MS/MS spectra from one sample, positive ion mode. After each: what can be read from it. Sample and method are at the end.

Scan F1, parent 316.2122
109.1014/100 = C8H13+
316.2124/51 = C16H30NO5+ (precursor)
271.1081/43
149.0600/29 = C9H9O2+ (C7H21NO3 lost)
150.0633/22
85.0286/20 = C4H5O2+
155.1068/12 = C9H15O2+ (C7H15NO3 lost)
60.0813/9 = C3H10N+
86.0966/8 = C5H12N+
158.1180/8 = C8H16NO2+ (C8H14O3 lost)
Call: Composition C16H30NO5+; not identified further. Likely class: Fatty Acyls. (p = 0.92). Retention time: 2.4 min.

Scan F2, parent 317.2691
97.1013/100 = C7H13+
83.0858/75 = C6H11+
69.0703/71 = C5H9+
95.0856/63 = C7H11+
81.0701/58 = C6H9+
245.2269/51 = C18H29+ (H8O4 lost)
263.2372/46 = C18H31O+ (3 H2O lost)
109.1013/45 = C8H13+
121.1014/44 = C9H13+ (C9H24O4 lost)
111.1170/38 = C8H15+
Call: Ion C18H37O4+, likely [M+H]+ of C18H36O4; structure open. Likely class: Fatty Acyls. (p = 0.97). Retention time: 4.3 min.

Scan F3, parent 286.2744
268.2639/100 = C17H34NO+ (H2O lost)
270.2796/32
60.0449/31 = C2H6NO+
269.2675/19
238.2532/17 = C16H32N+ (CH4O2 lost)
95.0857/13 = C7H11+ (C10H25NO2 lost)
81.0701/12 = C6H9+
250.2536/10 = C17H32N+ (2 H2O lost)
56.0500/8 = C3H6N+
83.0858/8 = C6H11+
Call: C17H35NO2, [M+H]+: SPB 17:1;O2 or an isomer (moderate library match). The places of the oxygens and of any double bond are not determined. (sphingoid base). Retention time: 4.5 min.

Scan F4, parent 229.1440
133.1014/100 = C10H13+ (C2H8O4 lost)
151.1120/47 = C10H15O+ (C2H6O3 lost)
193.1225/39 = C12H17O2+ (2 H2O lost)
147.1171/34 = C11H15+ (CH6O4 lost)
175.1120/18 = C12H15O+ (3 H2O lost)
71.0495/16
211.1332/15 = C12H19O3+ (H2O lost)
91.0544/15 = C7H7+ (C5H14O4 lost)
155.0705/14 = C8H11O3+ (C4H10O lost)
107.0856/13 = C8H11+ (C4H10O4 lost)
Call: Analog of 12-hydroxyjasmonic acid (O=C(O)CC1CCC(=O)C1CC=CCCO); mass difference +2.0157, +H2. (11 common, 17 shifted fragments) So [M+H]+ of C12H20O4. The formula is firmer than the structure. Retention time: 2.6 min.

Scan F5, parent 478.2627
126.0222/100 = C2H8NO3S+
157.1015/35 = C12H13+
335.2376/25 = C24H31O+ (C2H9NO4S lost)
131.0857/20 = C10H11+
209.1327/16 = C16H17+
317.2270/16 = C24H29+ (C2H11NO5S lost)
227.1436/14 = C16H19O+
187.1439/13
120.0810/13 = C8H10N+
116.0707/13 = C5H10NO2+
Call: Composition C26H40NO5S+; not identified further. Likely class: Steroids and steroid derivatives. (p = 0.99). Retention time: 3.0 min.

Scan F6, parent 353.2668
353.2666/100 = C19H38NaO4+ (precursor)
81.0701/18 = C6H9+
95.0856/17 = C7H11+
121.1015/11 = C9H13+
67.0547/11 = C5H7+
90.9768/10
80.9482/9
107.0857/9 = C8H11+
109.1013/9 = C8H13+
83.0858/9 = C6H11+
Call: Ion C19H38NaO4+, likely [M+Na]+ of C19H38O4; structure open. Likely class: Fatty Acyls. Another ion of the same compound would help confirm this. (p = 0.92). Retention time: 5.6 min.

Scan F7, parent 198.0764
152.0709/100 = C8H10NO2+ (CH2O2 lost)
180.0657/33 = C9H10NO3+ (H2O lost)
138.0552/29 = C7H8NO2+ (C2H4O2 lost)
198.0763/28 = C9H12NO4+ (precursor)
128.9509/19
166.0502/18 = C8H8NO3+ (CH4O lost)
140.0708/17 = C7H10NO2+ (C2H2O2 lost)
92.0496/13 = C6H6N+ (C3H6O4 lost)
58.0656/11 = C3H8N+ (C6H4O4 lost)
74.0968/10
Call: Composition C9H12NO4+; not identified further. (p = 0.99). Retention time: 1.9 min.

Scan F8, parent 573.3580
126.0222/100 = C2H8NO3S+
81.0701/28 = C6H9+
159.1171/28 = C12H15+
95.0855/28 = C7H11+
253.1957/28 = C19H25+
255.2111/24 = C19H27+
133.1016/20 = C10H13+
120.0809/20 = C8H10N+
248.0948/20
145.1014/19 = C11H13+
Call: Best ion formula, uncertain: C29H53N2O7S+. (p = 0.50). Retention time: 3.7 min.

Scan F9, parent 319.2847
89.0599/100
151.0967/66 = C6H15O4+ (C12H24 lost)
264.2688/17
91.8924/13
119.0858/8 = C9H11+
69.0702/8 = C5H9+
133.0861/8
113.0600/8 = C6H9O2+
286.2324/7
218.0081/7
Call: Ion C18H39O4+, likely [M+H]+ of C18H38O4; structure open. Likely class: Organooxygen compounds. (p = 0.99). Retention time: 5.9 min.
Chance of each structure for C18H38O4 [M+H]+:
- Triethylene Glycol Monododecyl Ether, CCCCCCCCCCCCOCCOCCOCCO: 0.30
- something else: 0.70

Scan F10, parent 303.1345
180.1021/100 = C10H14NO2+ (C6H5NO2 lost)
285.1237/22 = C16H17N2O3+ (H2O lost)
257.1288/22 = C15H17N2O2+ (CH2O2 lost)
124.0759/21 = C7H10NO+ (C9H9NO3 lost)
86.0966/15 = C5H12N+
259.1446/15 = C15H19N2O2+ (CO2 lost)
146.0603/13 = C9H8NO+ (C7H11NO3 lost)
181.1055/10
121.1013/7 = C9H13+ (C7H6N2O4 lost)
243.1131/5 = C14H15N2O2+ (C2H4O2 lost)
Call: Ion C16H19N2O4+, likely [M+H]+ of C16H18N2O4; structure open. (p = 0.89). Retention time: 3.1 min.

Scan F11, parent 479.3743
165.0913/100 = C10H13O2+
166.0946/12
81.0702/11 = C6H9+
205.1227/11 = C13H17O2+
95.0857/8 = C7H11+
163.1122/8 = C11H15O+
149.0963/7 = C10H13O+
177.0918/6 = C11H13O2+
123.1170/5 = C9H15+
191.1068/5 = C12H15O2+
Call: Ion C29H51O5+, likely [M+H]+ of C29H50O5; structure open. Likely class: Prenol lipids. (p = 0.95). Retention time: 5.9 min.
Chance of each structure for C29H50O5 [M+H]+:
- Cc1c(C)c2c(c(C)c1O)CCC(C)(CCCC(C)CCCC(C)(O)CCC(O)C(C)(C)O)O2: 0.30
- Cc1c(C)c2c(c(C)c1O)CCC(C)(CCCC(CO)CCCC(CO)CCCC(C)CO)O2: 0.12
- CCC(O)C(O)CCC(C)(O)CCCC(C)CCCC1(C)CCc2c(C)c(O)c(C)c(C)c2O1: 0.06
- something else: 0.52

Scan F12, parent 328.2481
107.0856/100 = C8H11+
275.2009/87 = C18H27O2+ (2 H2O + NH3 lost)
125.0963/75 = C8H13O+
189.1122/73 = C9H17O4+ (C9H17N lost)
97.1013/55 = C7H13+
81.0701/47 = C6H9+
171.1017/41 = C9H15O3+ (C9H19NO lost)
95.0856/29 = C7H11+
105.0701/26 = C8H9+
93.0701/24 = C7H9+
Call: Ion C18H34NO4+, likely [M+NH4]+ of C18H30O4; structure open. (p = 0.94). Retention time: 4.3 min.

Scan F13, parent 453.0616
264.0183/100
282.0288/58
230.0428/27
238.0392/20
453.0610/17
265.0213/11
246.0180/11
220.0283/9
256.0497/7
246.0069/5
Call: Unknown. Retention time: 1.9 min.

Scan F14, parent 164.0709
136.0759/100 = C8H10NO+ (CO lost)
105.0337/75 = C7H5O+ (C2H5NO lost)
57.0704/38
89.0598/31
164.0708/31 = C9H10NO2+ (precursor)
55.0548/21 = C4H7+ (C5H3NO2 lost)
105.0701/9 = C8H9+ (CHNO2 lost)
137.0791/8
106.0369/8
107.0704/7
Call: Composition C9H10NO2+; not identified further. (p = 0.99). Retention time: 2.8 min.

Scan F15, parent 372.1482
151.0756/100 = C9H11O2+
247.1331/18 = C15H19O3+ (C2H7NO3S lost)
126.0220/13 = C2H8NO3S+
121.1014/9 = C9H13+
152.0787/9
81.0702/9 = C6H9+
229.1225/8 = C15H17O2+ (C2H9NO4S lost)
95.0494/8 = C6H7O+
372.1477/7 = C17H26NO6S+ (precursor)
109.1014/7 = C8H13+
Call: Ion C17H26NO6S+, likely [M+H]+ of C17H25NO6S; structure open. (p = 0.94). Retention time: 2.9 min.
Chance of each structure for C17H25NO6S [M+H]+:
- Cc1c(O)cc2c(c1C)OC(C)(CCC(=O)NCCS(=O)(=O)O)CC2 (in silico): 0.18
- something else: 0.82

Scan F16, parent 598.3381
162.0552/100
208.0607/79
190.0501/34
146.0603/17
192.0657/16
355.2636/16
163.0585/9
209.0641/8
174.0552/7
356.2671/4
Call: Not annotated. Retention time: 4.6 min.

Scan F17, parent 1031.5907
126.0222/100 = C2H8NO3S+
343.1659/20 = C19H23N2O4+
480.2782/16 = C26H42NO5S+
337.2534/13
462.2679/11 = C26H40NO4S+
159.1171/8 = C12H15+
208.0642/7 = C7H14NO4S+
161.1326/7 = C12H17+
344.1698/6
213.1639/4 = C16H21+
Call: Composition C52H91N2O14S2+; not identified further. Likely class: Steroids and steroid derivatives. (p = 1.00). Retention time: 3.2 min.
Chance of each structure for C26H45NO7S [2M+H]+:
- taurohyocholic acid, CC(CCC(=O)NCCS(=O)(=O)O)C1CCC2C3C(O)C(O)C4CC(O)CCC4(C)C3CCC12C: 0.30
- something else: 0.70

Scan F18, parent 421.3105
165.0913/100 = C10H13O2+
205.1226/19 = C13H17O2+
201.1640/14 = C15H21+
109.1014/13 = C8H13+
81.0702/13 = C6H9+
95.0856/12 = C7H11+
107.0857/11 = C8H11+
166.0947/10
159.1171/9 = C12H15+
121.1014/9 = C9H13+
Call: Composition C29H41O2+; not identified further. (p = 0.92). Retention time: 6.1 min.
Chance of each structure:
- CC(C)=CCCC(C)=CC=CC(C)=CC=CC1(C)CCc2c(C)c(O)c(C)c(C)c2O1 as [M+H]+: 0.19
- COc1cc(C)c(OC)c(CC=C(C)CC(O)C=C(C)CCC=C(C)C(O)CC=C(C)C)c1 as [M+H-2H2O]+ (in silico): 0.08
- something else: 0.73

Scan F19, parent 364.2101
364.2101/100 = C18H31NNaO5+ (precursor)
346.1991/23 = C18H29NNaO4+ (H2O lost)
81.0702/19 = C6H9+
251.1258/13 = C12H20NaO4+ (C6H11NO lost)
69.0703/12 = C5H9+
97.0650/11 = C6H9O+
109.1013/11 = C8H13+
95.0856/10 = C7H11+
99.0805/10 = C6H11O+
121.0650/10 = C8H9O+
Call: Ion C18H31NNaO5+, likely [M+Na]+ of C18H31NO5; structure open. (p = 0.95). Retention time: 2.9 min.

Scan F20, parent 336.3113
151.0968/100 = C6H15O4+ (C12H27N lost)
89.0599/71
264.2690/23 = C18H34N+ (H8O4 lost)
133.0862/12
152.1001/8
107.0704/4 = C4H11O3+
Call: Composition C18H42NO4+; not identified further. Likely class: Organooxygen compounds. (p = 0.98). Retention time: 5.8 min.

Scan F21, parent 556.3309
126.0222/100 = C2H8NO3S+
95.0857/31 = C7H11+
253.1954/29
81.0701/29 = C6H9+
109.1014/27 = C8H13+
159.1171/24 = C12H15+
161.1328/24 = C12H17+
269.1903/23 = C19H25O+
147.1171/23 = C11H15+
377.2842/23 = C27H37O+ (C2H13NO6S lost)
Call: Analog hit: (((3a,4b,7a)-3,4,7-trihydroxy-24-oxocholan-24-yl)amino)ethanesulfonic acid | CC(CCC(=O)NCCS(=O)(=O)O)C1CCC2C3C(O)CC4C(O)C(O)CCC4(C)C3CCC12C | [M+H-H2O]+ | delta +58.0419 | +C3H6O. 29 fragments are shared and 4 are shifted. Ion formula C29H50NO7S+. Treat the relationship as a lead only. Retention time: 3.7 min.

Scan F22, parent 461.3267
151.0756/100 = C9H11O2+
191.1069/39 = C12H15O2+
205.1226/15 = C13H17O2+
135.1171/13 = C10H15+
95.0857/11 = C7H11+
109.1014/11 = C8H13+
81.0702/11 = C6H9+
177.0912/10 = C11H13O2+
152.0788/10
107.0857/9 = C8H11+
Call: Composition C28H45O5+; not identified further. Likely class: Prenol lipids. (p = 0.98). Retention time: 5.2 min.

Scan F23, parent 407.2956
151.0756/100 = C9H11O2+
149.0964/94 = C10H13O+
189.1277/52 = C13H17O+
109.1013/35 = C8H13+
89.0599/30
95.0857/26 = C7H11+
149.1328/24 = C11H17+
81.0702/24 = C6H9+
107.0856/23 = C8H11+
191.1069/22 = C12H15O2+
Call: Composition C28H39O2+; not identified further. (p = 0.99). Retention time: 5.8 min.

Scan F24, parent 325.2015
81.0702/100 = C6H9+
109.0650/94 = C7H9O+
289.1804/56 = C18H25O3+ (2 H2O lost)
111.0806/53 = C7H11O+
121.1014/25 = C9H13+
79.0545/21 = C6H7+
107.0857/19 = C8H11+
97.1014/18 = C7H13+
119.0857/18 = C9H11+
93.0701/17 = C7H9+
Call: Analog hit: FA 18:2;O3 | [M+H-H2O]+ | delta +13.9793 | +O -H2. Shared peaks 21, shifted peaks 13. That gives C18H29O5+. The link is tentative. Retention time: 4.2 min.

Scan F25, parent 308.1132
162.0554/100 = C9H8NO2+ (C6H10O4 lost)
221.0447/80 = C11H9O5+ (C4H9NO lost)
83.0495/48 = C5H7O+
163.0393/35 = C9H7O3+ (C6H11NO3 lost)
84.0810/31 = C5H10N+
234.1127/27 = C13H16NO3+ (C2H2O3 lost)
146.0600/26 = C9H8NO+ (C6H10O5 lost)
70.0655/22 = C4H8N+
86.0966/19 = C5H12N+
197.0896/18
Call: Ion C15H18NO6+, likely [M+H]+ of C15H17NO6; structure open. (p = 0.91). Retention time: 2.1 min.

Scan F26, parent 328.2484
81.0701/100 = C6H9+
95.0856/89 = C7H11+
109.1013/62 = C8H13+
67.0546/55 = C5H7+
125.0963/51 = C8H13O+
279.2322/48
121.1013/31 = C9H13+
123.1170/30 = C9H15+
261.2216/28
133.1013/24 = C10H13+ (C8H21NO4 lost)
Call: Composition C18H34NO4+; not identified further. (p = 0.97). Retention time: 5.2 min.

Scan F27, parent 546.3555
184.0736/100 = C5H15NO4P+
104.1071/96 = C5H14NO+
86.0966/24 = C5H12N+
146.9819/17
151.0756/10 = C9H11O2+
60.0813/8 = C3H10N+
125.0001/7 = C2H6O4P+
135.1172/6 = C10H15+
81.0701/5 = C6H9+
148.0040/5
Call: Composition C28H53NO7P+; not identified further. Likely class: Glycerophospholipids. (p = 0.94). Retention time: 5.1 min.

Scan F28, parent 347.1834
347.1834/100 = C18H28NaO5+ (precursor)
91.0544/26 = C7H7+
177.0549/24 = C10H9O3+ (C8H19NaO2 lost)
223.0944/20 = C10H16NaO4+ (C8H12O lost)
256.2642/15
60.0449/11
81.0702/11 = C6H9+
95.0857/10 = C7H11+
261.1466/9 = C14H22NaO3+ (C4H6O2 lost)
67.0547/8 = C5H7+
Call: Composition C18H28NaO5+; not identified further. Another ion of the same compound would help confirm this. (p = 0.98). Retention time: 4.2 min.

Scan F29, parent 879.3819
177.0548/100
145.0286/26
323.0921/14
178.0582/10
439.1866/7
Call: No annotation. Retention time: 3.5 min.

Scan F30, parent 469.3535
69.0703/100 = C5H9+
115.0756/99 = C6H11O2+
255.2112/97 = C19H27+
253.1954/75 = C19H25+
271.2061/61
379.3001/44 = C27H39O+ (H10O5 lost)
109.1014/40 = C8H13+
97.0649/38 = C6H9O+
81.0701/32 = C6H9+
159.1170/29 = C12H15+
Call: Ion C27H49O6+, likely [M+H]+ of C27H48O6; structure open. Likely class: Steroids and steroid derivatives. (p = 0.96). Retention time: 3.5 min.

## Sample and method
Species: Mus musculus
Mass spectrometer: Q Exactive
This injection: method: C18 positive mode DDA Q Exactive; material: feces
Title: Maternal Infant Mouse Antibiotics
Tags: antibiotics, milk
Accession: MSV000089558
